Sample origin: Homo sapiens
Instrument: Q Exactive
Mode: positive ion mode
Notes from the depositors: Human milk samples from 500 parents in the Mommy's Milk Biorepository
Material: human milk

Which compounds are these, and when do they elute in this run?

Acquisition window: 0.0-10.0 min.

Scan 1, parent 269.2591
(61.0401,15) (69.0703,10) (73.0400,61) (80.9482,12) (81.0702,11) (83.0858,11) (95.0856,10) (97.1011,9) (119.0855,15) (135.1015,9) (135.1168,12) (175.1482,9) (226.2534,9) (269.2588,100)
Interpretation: Ion formula C16H33N2O+; adduct and structure open. It comes off at 4.53 min.
Annotated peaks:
  69.0703: C5H9+
  73.0400: C2H5N2O+ loss of C14H28
  81.0702: C6H9+ loss of C10H24N2O
  83.0858: C6H11+ loss of C10H22N2O
  95.0856: C7H11+ loss of C9H22N2O
  97.1011: C7H13+ loss of C9H20N2O
  119.0855: C9H11+ loss of C7H22N2O
  135.1168: C10H15+ loss of C6H18N2O
  226.2534: C15H32N+ loss of HNCO
  269.2588: C16H33N2O+ precursor

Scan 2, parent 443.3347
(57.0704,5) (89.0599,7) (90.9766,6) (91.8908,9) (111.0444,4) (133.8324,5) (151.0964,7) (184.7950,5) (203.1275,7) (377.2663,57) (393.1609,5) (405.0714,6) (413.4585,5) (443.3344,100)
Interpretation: Ion C23H48NaO6+, likely [M+Na]+ of C23H48O6; structure open. Class: Organooxygen compounds. This ion alone may not settle the call. It comes off at 6.09 min.
Annotated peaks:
  57.0704: C4H9+
  111.0444: C6H7O2+
  151.0964: C6H15O4+
  203.1275: C10H19O4+
  443.3344: C23H48NaO6+ precursor

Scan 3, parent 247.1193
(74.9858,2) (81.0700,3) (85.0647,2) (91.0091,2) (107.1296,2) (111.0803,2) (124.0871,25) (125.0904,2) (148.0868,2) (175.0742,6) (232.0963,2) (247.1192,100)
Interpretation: Best ion formula, uncertain: C12H15N4O2+. It comes off at 3.21 min.
Annotated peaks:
  81.0700: C6H9+ loss of C6H6N4O2
  85.0647: C5H9O+ loss of C7H6N4O
  111.0803: C7H11O+ loss of C5H4N4O
  124.0871: C6H10N3+ loss of C6H5NO2
  148.0868: C8H10N3+ loss of C4H5NO2
  175.0742: C9H9N3O+•
  247.1192: C12H15N4O2+ precursor

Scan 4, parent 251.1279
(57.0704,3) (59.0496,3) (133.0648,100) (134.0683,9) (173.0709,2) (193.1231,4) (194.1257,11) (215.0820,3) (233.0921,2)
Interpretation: Ion C14H19O4+, likely [M+H]+ of C14H18O4; structure open. It comes off at 5.22 min.
Annotated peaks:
  133.0648: C9H9O+ loss of C5H10O3
  193.1231: C12H17O2+ loss of C2H2O2

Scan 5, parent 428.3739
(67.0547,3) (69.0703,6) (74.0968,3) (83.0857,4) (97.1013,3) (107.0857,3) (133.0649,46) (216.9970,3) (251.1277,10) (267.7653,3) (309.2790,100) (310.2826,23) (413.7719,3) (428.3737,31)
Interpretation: Ion formula C25H50NO4+; adduct and structure open. It comes off at 5.30 min.
Annotated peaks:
  69.0703: C5H9+
  83.0857: C6H11+
  133.0649: C9H9O+
  309.2790: C20H37O2+ loss of C5H13NO2
  428.3737: C25H50NO4+ precursor
Possible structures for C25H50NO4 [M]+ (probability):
  0.20 CCCCCCCCC=CCCCCCCCC(=O)OCC[N+](C)(CCO)CCO
  0.04 CCCCCCCCC=CCCCCCCCC(=O)OCC[N+](C)(C)CC(O)CO
  0.76 not listed

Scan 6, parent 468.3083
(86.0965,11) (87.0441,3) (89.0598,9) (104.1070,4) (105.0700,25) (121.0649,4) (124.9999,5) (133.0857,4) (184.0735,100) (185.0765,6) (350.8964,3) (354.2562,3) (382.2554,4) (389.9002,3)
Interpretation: Fragments are those of a lysophosphatidylcholine. Mass fits LPC 14:0, C22H46NO7P, as [M+H]+. It comes off at 4.52 min.
Annotated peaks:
  86.0965: C5H12N+
  89.0598: C4H9O2+
  105.0700: C8H9+
  124.9999: C2H6O4P+
  133.0857: C6H13O3+
  184.0735: C5H15NO4P+
